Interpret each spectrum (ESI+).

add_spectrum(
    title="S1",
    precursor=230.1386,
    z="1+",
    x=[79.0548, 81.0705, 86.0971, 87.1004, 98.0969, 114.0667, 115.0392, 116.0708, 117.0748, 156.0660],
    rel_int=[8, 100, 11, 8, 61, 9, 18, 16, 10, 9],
    annotation=["C6H7+", "C6H9+", "C5H12N+", "", "C6H12N+", "", "C5H7O3+", "C5H10NO2+", "", "C7H10NO3+ (loss of C4H10O)"]
)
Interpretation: Composition C11H20NO4+; not identified further. (p = 0.99). RT 413 s.

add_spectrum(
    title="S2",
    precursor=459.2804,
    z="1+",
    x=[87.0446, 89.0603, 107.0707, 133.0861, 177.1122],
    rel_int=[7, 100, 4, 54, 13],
    annotation=["C4H7O2+", "C4H9O2+", "", "C6H13O3+", "C8H17O4+"]
)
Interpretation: Best structure, with high confidence: decaethylene glycol, OCCOCCOCCOCCOCCOCCOCCOCCOCCOCCO (C20H42O11, [M+H]+). (p = 0.92). RT 495 s.
Candidates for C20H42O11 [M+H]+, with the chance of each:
  decaethylene glycol, OCCOCCOCCOCCOCCOCCOCCOCCOCCOCCO, p=0.92
  something else, p=0.08

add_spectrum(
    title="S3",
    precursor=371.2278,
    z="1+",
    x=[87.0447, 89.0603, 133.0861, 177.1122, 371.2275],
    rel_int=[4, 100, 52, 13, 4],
    annotation=["", "C4H9O2+", "C6H13O3+", "C8H17O4+", "C16H35O9+ precursor"]
)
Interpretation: Composition C16H35O9+; not identified further. Class: Organooxygen compounds. (p = 0.99). RT 488 s.

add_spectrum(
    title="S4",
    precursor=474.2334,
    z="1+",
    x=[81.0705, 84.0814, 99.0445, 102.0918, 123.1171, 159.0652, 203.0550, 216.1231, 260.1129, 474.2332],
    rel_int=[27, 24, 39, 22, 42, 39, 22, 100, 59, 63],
    annotation=["C6H9+", "C5H10N+", "C5H7O2+", "C5H12NO+", "C9H15+", "C7H11O4+", "C8H11O6+", "C10H18NO4+", "C11H18NO6+", "C22H36NO10+ precursor"]
)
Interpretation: Best ion formula, uncertain: C22H36NO10+. (p = 0.70). RT 489 s.

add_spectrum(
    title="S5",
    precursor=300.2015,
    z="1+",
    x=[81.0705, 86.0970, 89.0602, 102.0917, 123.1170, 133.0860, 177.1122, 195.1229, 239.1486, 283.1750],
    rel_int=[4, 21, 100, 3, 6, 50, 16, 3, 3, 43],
    annotation=["C6H9+", "", "C4H9O2+", "", "C9H15+", "C6H13O3+", "", "", "", "C12H27O7+ (loss of NH3)"]
)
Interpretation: Composition C12H30NO7+; not identified further. (p = 1.00). RT 471 s.

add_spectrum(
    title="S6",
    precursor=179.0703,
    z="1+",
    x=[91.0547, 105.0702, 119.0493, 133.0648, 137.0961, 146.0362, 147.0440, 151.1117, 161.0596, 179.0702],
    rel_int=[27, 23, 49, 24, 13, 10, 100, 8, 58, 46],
    annotation=["C7H7+ benzyl/tropylium", "C8H9+ (loss of C2H2O3)", "C8H7O+ (loss of C2H4O2)", "C9H9O+ (loss of CH2O2)", "", "C9H6O2+•", "C9H7O2+ coumaroyl acylium", "", "C10H9O2+ (loss of H2O)", "C10H11O3+ precursor"]
)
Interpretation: Putatively Coniferyl aldehyde (C10H10O3, [M+H]+): COc1cc(C=CC=O)ccc1O. RT 558 s.

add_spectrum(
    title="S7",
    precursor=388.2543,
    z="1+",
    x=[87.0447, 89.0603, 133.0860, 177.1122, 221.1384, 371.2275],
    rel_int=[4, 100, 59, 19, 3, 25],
    annotation=["C4H7O2+", "C4H9O2+", "C6H13O3+", "C8H17O4+", "", "C16H35O9+ (loss of NH3)"]
)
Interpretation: Best structure, with high confidence: Octaethylene glycol, OCCOCCOCCOCCOCCOCCOCCOCCO (C16H34O9, [M+NH4]+). (p = 0.91). RT 488 s.
Candidates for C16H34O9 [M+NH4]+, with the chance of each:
  Octaethylene glycol, OCCOCCOCCOCCOCCOCCOCCOCCO, p=0.91
  something else, p=0.09

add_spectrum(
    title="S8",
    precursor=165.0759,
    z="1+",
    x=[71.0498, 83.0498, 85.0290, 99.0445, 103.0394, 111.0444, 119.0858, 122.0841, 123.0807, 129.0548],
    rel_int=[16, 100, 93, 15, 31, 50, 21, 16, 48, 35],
    annotation=["C4H7O+ (loss of C2H6O4)", "C5H7O+ (loss of CH6O4)", "C4H5O2+ (loss of C2H8O3)", "C5H7O2+ (loss of CH6O3)", "C4H7O3+ (loss of C2H6O2)", "C6H7O2+ (loss of 3 H2O)", "", "", "", "C6H9O3+ (loss of 2 H2O)"]
)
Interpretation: Composition C6H13O5+; not identified further. (p = 1.00). RT 513 s.

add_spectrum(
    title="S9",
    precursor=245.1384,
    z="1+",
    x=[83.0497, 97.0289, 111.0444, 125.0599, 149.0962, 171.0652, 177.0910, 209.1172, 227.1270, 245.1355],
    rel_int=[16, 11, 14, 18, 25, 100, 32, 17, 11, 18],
    annotation=["C5H7O+", "C5H5O2+", "C6H7O2+", "C7H9O2+", "C10H13O+ (loss of C2H8O4)", "C8H11O4+ (loss of C4H10O)", "C11H13O2+ (loss of CH8O3)", "C12H17O3+ (loss of 2 H2O)", "", ""]
)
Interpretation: Ion C12H21O5+, likely [M+H]+ of C12H20O5; structure open. (p = 0.95). RT 505 s.

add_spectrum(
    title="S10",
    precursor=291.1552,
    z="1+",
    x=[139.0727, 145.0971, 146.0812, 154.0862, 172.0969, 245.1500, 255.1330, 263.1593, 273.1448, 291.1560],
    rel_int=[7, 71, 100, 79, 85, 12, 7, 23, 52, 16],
    annotation=["C3H11N2O4+", "C6H13N2O2+", "C6H12NO3+", "C8H12NO2+", "C8H14NO3+", "C11H21N2O4+ (loss of CH2O2)", "", "", "C12H21N2O5+ (loss of H2O)", "C12H23N2O6+ precursor"]
)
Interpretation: Composition C12H23N2O6+; not identified further. (p = 0.99). RT 353 s.

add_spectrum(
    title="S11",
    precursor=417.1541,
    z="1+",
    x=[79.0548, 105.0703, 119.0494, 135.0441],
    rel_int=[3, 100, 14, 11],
    annotation=["", "C8H9+", "C8H7O+", "C8H7O2+"]
)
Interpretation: Composition C22H25O8+; not identified further. (p = 0.93). RT 586 s.

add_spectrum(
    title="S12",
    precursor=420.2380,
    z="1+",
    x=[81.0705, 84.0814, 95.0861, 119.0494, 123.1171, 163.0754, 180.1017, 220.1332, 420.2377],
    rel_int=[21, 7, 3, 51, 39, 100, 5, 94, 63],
    annotation=["C6H9+", "C5H10N+", "", "C8H7O+", "C9H15+", "C10H11O2+", "C10H14NO2+", "C13H18NO2+", "C23H34NO6+ precursor"]
)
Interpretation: Ion C23H34NO6+, likely [M+H]+ of C23H33NO6; structure open. Class: Benzene and substituted derivatives. (p = 0.93). RT 523 s.
Candidates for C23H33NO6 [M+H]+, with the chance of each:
  Cc1ccc(C(=O)OCCN2C(C)(C)CC(OC(=O)CCC(=O)O)CC2(C)C)cc1 (in silico), p=0.16
  something else, p=0.84

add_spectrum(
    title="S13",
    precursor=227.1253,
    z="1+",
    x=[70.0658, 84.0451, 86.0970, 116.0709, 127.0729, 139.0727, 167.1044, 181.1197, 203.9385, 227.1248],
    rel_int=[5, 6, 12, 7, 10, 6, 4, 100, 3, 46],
    annotation=["C4H8N+", "C4H6NO+", "C5H12N+", "C5H10NO2+", "", "", "C6H11N6+ (loss of C2H4O2)", "C7H13N6+ (loss of CH2O2)", "", "C8H15N6O2+ precursor"]
)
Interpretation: Ion C8H15N6O2+, likely [M+H]+ of C8H14N6O2; structure open. (p = 0.93). RT 441 s.
Candidates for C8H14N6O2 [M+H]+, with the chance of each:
  CC(C)C(Nc1nc(N)nc(N)n1)C(=O)O (in silico), p=0.06
  CCCC(Nc1nc(N)nc(N)n1)C(=O)O (in silico), p=0.04
  something else, p=0.90

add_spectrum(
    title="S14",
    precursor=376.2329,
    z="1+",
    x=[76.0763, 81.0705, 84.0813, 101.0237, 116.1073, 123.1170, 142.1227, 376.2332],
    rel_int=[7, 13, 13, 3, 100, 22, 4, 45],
    annotation=["", "C6H9+", "", "", "", "C9H15+", "", "C18H34NO7+ precursor"]
)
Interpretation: Formula only (level 4): ion C18H34NO7+; adduct uncertain. RT 452 s.

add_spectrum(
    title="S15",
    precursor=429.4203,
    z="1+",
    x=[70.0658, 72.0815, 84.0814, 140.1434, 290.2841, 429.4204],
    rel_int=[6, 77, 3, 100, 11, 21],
    annotation=["C4H8N+", "C4H10N+", "", "C9H18N+", "C20H36N+", "C29H53N2+ precursor"]
)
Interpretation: Composition C29H53N2+; not identified further. (p = 0.97). RT 541 s.

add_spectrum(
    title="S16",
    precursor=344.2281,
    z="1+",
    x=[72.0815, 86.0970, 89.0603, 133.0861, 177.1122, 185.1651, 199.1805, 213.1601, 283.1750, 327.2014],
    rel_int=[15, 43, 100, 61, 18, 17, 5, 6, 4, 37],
    annotation=["", "", "C4H9O2+", "C6H13O3+", "C8H17O4+", "", "", "", "", "C14H31O8+ (loss of NH3)"]
)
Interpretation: Composition C14H34NO8+; not identified further. (p = 1.00). RT 483 s.

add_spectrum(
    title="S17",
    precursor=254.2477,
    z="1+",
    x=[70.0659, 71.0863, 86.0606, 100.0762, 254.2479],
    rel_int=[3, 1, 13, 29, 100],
    annotation=["C4H8N+", "C5H11+", "C4H8NO+", "C5H10NO+", "C16H32NO+ precursor"]
)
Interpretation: Composition C16H32NO+; not identified further. (p = 0.99). RT 570 s.

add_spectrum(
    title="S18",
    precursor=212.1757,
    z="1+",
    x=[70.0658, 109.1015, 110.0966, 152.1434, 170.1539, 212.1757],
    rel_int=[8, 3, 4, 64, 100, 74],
    annotation=["C4H8N+", "", "", "C10H18N+ (loss of CH4N2O)", "C10H20NO+ (loss of CH2N2)", "C11H22N3O+ precursor"]
)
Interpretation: Ion C11H22N3O+, likely [M+H]+ of C11H21N3O; structure open. (p = 0.81). RT 509 s.

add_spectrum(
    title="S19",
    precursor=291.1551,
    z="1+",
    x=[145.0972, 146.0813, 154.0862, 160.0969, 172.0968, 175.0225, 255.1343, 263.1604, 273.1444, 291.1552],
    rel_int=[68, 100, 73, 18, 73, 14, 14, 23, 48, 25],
    annotation=["C6H13N2O2+", "C6H12NO3+", "C8H12NO2+", "C7H14NO3+", "C8H14NO3+", "", "C12H19N2O4+ (loss of 2 H2O)", "C11H23N2O5+ (loss of CO)", "C12H21N2O5+ (loss of H2O)", "C12H23N2O6+ precursor"]
)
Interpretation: Composition C12H23N2O6+; not identified further. (p = 0.99). RT 328 s.

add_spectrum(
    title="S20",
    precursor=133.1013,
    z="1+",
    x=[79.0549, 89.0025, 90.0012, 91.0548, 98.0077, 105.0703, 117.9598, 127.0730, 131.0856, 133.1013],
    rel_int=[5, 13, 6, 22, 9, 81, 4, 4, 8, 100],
    annotation=["C6H7+ (loss of C4H6)", "", "", "C7H7+ (loss of C3H6)", "", "C8H9+ (loss of C2H4)", "", "", "", "C10H13+ precursor"]
)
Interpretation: Composition C10H13+; not identified further. (p = 1.00). RT 546 s.

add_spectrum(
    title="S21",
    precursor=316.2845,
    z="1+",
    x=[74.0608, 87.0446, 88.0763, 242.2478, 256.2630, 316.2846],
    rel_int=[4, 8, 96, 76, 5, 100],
    annotation=["", "C4H7O2+", "C4H10NO+", "C15H32NO+ (loss of C3H6O2)", "", "C18H38NO3+ precursor"]
)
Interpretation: Composition C18H38NO3+; not identified further. (p = 0.99). RT 579 s.

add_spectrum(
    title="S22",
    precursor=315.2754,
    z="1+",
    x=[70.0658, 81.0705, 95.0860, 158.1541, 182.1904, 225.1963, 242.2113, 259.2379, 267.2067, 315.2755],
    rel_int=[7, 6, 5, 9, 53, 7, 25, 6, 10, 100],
    annotation=["C4H8N+", "C6H9+", "C7H11+", "C9H20NO+", "C12H24N+", "C13H25N2O+ (loss of C3H10N2O)", "C14H28NO2+ (loss of C2H7N3)", "C14H31N2O2+ (loss of C2H4N2)", "", "C16H35N4O2+ precursor"]
)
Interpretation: Ion C16H35N4O2+; neutral C16H34N4O2, RDBE 2; structure open. RT 520 s.

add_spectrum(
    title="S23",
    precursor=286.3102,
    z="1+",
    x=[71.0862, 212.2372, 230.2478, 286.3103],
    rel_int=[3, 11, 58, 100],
    annotation=["C5H11+", "C14H30N+ (loss of C4H10O)", "C14H32NO+ (loss of C4H8)", "C18H40NO+ precursor"]
)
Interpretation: Composition C18H40NO+; not identified further. (p = 1.00). RT 593 s.

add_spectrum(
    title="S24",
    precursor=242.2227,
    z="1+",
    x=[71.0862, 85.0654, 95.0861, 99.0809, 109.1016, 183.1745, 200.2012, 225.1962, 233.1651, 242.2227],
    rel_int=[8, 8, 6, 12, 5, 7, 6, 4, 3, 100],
    annotation=["C5H11+", "C5H9O+", "C7H11+", "C6H11O+", "C8H13+", "C12H23O+ (loss of CH5N3)", "C12H26NO+ (loss of CH2N2)", "C13H25N2O+ (loss of NH3)", "", "C13H28N3O+ precursor"]
)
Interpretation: Ion C13H28N3O+, likely [M+H]+ of C13H27N3O; structure open. (p = 0.75). RT 530 s.
Candidates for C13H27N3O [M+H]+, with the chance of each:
  N-(diaminomethylidene)dodecanamide, CCCCCCCCCCCC(=O)N=C(N)N, p=0.14
  N-(6-hydrazinylhept-6-enyl)hexanamide, C=C(CCCCCNC(=O)CCCCC)NN, p=0.04
  something else, p=0.82

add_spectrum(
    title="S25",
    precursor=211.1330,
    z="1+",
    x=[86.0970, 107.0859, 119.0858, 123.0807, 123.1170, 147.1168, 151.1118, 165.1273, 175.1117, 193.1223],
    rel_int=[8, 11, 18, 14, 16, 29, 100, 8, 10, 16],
    annotation=["", "C8H11+", "C9H11+ (loss of C3H8O3)", "C8H11O+ (loss of C4H8O2)", "C9H15+ (loss of C3H4O3)", "C11H15+ (loss of CH2O2 + H2O)", "C10H15O+ (loss of C2H4O2)", "C11H17O+ (loss of CH2O2)", "C12H15O+ (loss of 2 H2O)", "C12H17O2+ (loss of H2O)"]
)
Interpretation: Ion C12H19O3+, likely [M+H]+ of C12H18O3; structure open. (p = 0.89). RT 535 s.
Candidates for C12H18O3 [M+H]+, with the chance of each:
  Jasmonic acid, CCC=CCC1C(=O)CCC1CC(=O)O, p=0.21
  CCCc1oc(CCC(=O)O)c(C)c1C (in silico), p=0.09
  something else, p=0.70

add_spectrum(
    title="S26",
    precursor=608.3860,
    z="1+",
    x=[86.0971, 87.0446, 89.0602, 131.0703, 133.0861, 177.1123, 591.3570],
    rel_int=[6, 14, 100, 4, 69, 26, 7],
    annotation=["", "C4H7O2+", "C4H9O2+", "C6H11O3+", "C6H13O3+", "C8H17O4+", ""]
)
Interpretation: Composition C26H58NO14+; not identified further. (p = 0.99). RT 508 s.

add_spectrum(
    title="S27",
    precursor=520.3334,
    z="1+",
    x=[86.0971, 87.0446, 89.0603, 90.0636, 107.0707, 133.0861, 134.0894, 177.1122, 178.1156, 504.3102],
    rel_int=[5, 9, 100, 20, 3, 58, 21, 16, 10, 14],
    annotation=["", "C4H7O2+", "C4H9O2+", "", "", "C6H13O3+", "", "C8H17O4+", "", ""]
)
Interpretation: C22H46O12, seen as [M+NH4]+. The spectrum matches undecaethylene glycol, C(COCCOCCOCCOCCO)OCCOCCOCCOCCOCCOCCO (MSI level 2). RT 500 s.

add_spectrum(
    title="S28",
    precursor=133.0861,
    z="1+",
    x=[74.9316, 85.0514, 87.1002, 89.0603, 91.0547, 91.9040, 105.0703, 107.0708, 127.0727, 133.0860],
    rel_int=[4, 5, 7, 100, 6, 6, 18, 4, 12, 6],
    annotation=["", "", "", "C4H9O2+ (loss of C2H4O)", "", "", "", "C4H11O3+ (loss of C2H2)", "", "C6H13O3+ precursor"]
)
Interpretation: Composition C6H13O3+; not identified further. (p = 1.00). RT 380 s.
Candidates, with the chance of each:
  Paraldehyde, CC1OC(C)OC(C)O1 as [M+H]+, p=0.43
  Triethylene glycol, OCCOCCOCCO as [M+H-H2O]+, p=0.18
  9-Crown-3, C1COCCOCCO1 as [M+H]+, p=0.07
  something else, p=0.32

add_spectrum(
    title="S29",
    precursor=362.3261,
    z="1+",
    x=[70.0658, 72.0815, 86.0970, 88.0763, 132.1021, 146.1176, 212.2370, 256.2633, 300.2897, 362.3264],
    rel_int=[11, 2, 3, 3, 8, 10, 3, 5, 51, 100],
    annotation=["C4H8N+", "", "C5H12N+", "C4H10NO+", "C6H14NO2+", "C7H16NO2+", "C14H30N+", "C16H34NO+", "C18H38NO2+ (loss of C2H6O2)", "C20H44NO4+ precursor"]
)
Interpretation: Composition C20H44NO4+; not identified further. (p = 1.00). RT 568 s.

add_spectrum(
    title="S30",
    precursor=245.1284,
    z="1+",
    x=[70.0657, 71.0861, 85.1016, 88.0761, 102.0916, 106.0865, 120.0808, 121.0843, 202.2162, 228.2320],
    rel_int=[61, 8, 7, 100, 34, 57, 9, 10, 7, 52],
    annotation=["C4H8N+", "C5H11+", "C6H13+", "C4H10NO+", "C5H12NO+", "C4H12NO2+", "C8H10N+", "", "", ""]
)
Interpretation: Composition C14H17N2O2+; not identified further. (p = 1.00). RT 535 s.

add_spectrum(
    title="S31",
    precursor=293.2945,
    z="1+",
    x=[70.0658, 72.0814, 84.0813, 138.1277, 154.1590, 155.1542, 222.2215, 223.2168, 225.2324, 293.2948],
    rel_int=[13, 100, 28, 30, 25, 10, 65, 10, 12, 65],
    annotation=["C4H8N+", "C4H10N+", "C5H10N+", "C9H16N+", "C10H20N+", "C9H19N2+", "C15H28N+ (loss of C4H9N)", "C14H27N2+ (loss of C5H10)", "C14H29N2+ (loss of C5H8)", "C19H37N2+ precursor"]
)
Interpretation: Composition C19H37N2+; not identified further. (p = 0.99). RT 584 s.

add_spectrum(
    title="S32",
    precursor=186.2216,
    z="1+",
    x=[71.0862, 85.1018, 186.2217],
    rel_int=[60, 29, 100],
    annotation=["C5H11+", "C6H13+", "C12H28N+ precursor"]
)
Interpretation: Composition C12H28N+; not identified further. (p = 1.00). RT 567 s.

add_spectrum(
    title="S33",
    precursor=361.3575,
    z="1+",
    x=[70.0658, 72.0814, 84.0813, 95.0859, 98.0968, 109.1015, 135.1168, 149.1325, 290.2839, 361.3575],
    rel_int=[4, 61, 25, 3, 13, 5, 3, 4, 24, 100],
    annotation=["C4H8N+", "C4H10N+", "C5H10N+", "C7H11+", "C6H12N+", "C8H13+", "C10H15+", "C11H17+", "", "C24H45N2+ precursor"]
)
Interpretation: Ion C24H45N2+, likely [M+H]+ of C24H44N2; structure open. (p = 0.94). RT 537 s.

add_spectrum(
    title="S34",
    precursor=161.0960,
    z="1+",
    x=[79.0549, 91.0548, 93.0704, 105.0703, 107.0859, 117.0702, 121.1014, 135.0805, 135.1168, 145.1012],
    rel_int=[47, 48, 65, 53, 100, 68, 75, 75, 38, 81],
    annotation=["C6H7+ (loss of C5H6O)", "C7H7+ (loss of C4H6O)", "C7H9+ (loss of C4H4O)", "C8H9+ (loss of C3H4O)", "C8H11+ (loss of C3H2O)", "C9H9+ (loss of C2H4O)", "", "C9H11O+ (loss of C2H2)", "", ""]
)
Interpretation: Composition C11H13O+; not identified further. May be an in-source fragment. (p = 1.00). RT 546 s.

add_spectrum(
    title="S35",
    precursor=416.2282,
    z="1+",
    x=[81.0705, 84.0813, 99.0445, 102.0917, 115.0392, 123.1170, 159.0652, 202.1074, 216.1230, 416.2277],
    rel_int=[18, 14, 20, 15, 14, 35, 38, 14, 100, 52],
    annotation=["C6H9+", "C5H10N+", "C5H7O2+", "C5H12NO+", "C5H7O3+", "C9H15+", "C7H11O4+", "C9H16NO4+", "C10H18NO4+", "C20H34NO8+ precursor"]
)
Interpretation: Ion C20H34NO8+, likely [M+H]+ of C20H33NO8; structure open. (p = 0.96). RT 476 s.
Candidates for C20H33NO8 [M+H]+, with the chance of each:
  COC(=O)CCC(=O)OCCN1C(C)(C)CC(OC(=O)CCC(=O)O)CC1(C)C (in silico), p=0.17
  something else, p=0.83

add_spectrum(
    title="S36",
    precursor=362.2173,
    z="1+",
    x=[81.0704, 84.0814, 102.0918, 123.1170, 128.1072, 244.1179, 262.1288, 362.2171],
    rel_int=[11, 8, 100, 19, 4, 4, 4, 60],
    annotation=["C6H9+", "", "", "C9H15+", "", "", "C11H20NO6+", "C17H32NO7+ precursor"]
)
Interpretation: The ion is best explained as C17H32NO7+. RT 413 s.

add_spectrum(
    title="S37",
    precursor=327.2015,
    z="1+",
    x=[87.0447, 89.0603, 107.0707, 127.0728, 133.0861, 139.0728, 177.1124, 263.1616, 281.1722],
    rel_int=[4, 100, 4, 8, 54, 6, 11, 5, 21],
    annotation=["", "C4H9O2+", "", "", "C6H13O3+", "", "C8H17O4+", "", ""]
)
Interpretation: Best structure, with high confidence: heptaethylene glycol, OCCOCCOCCOCCOCCOCCOCCO (C14H30O8, [M+H]+). (p = 0.95). RT 483 s.
Candidates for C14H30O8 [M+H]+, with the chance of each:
  heptaethylene glycol, OCCOCCOCCOCCOCCOCCOCCO, p=0.95
  something else, p=0.05

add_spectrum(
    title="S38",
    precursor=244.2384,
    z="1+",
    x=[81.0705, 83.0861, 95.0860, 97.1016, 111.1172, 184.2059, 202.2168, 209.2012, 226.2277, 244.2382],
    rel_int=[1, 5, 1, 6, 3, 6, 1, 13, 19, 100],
    annotation=["C6H9+", "C6H11+", "C7H11+", "C7H13+", "C8H15+", "C12H26N+ (loss of CH4N2O)", "C12H28NO+ (loss of CH2N2)", "C13H25N2+ (loss of H2O + NH3)", "C13H28N3+ (loss of H2O)", "C13H30N3O+ precursor"]
)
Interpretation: Ion C13H30N3O+, likely [M+H]+ of C13H29N3O; structure open. (p = 0.83). RT 523 s.
Candidates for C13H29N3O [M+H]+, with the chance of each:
  2-(2-hydroxydodecyl)guanidine, CCCCCCCCCCC(O)CN=C(N)N, p=0.12
  something else, p=0.88

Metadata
Species named by the depositors: Streptomyces
Instrument: Q Exactive
Study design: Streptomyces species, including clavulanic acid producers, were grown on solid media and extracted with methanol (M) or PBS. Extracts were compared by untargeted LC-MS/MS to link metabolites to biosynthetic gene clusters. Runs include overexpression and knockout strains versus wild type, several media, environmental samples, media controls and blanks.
Extract: methanol
Data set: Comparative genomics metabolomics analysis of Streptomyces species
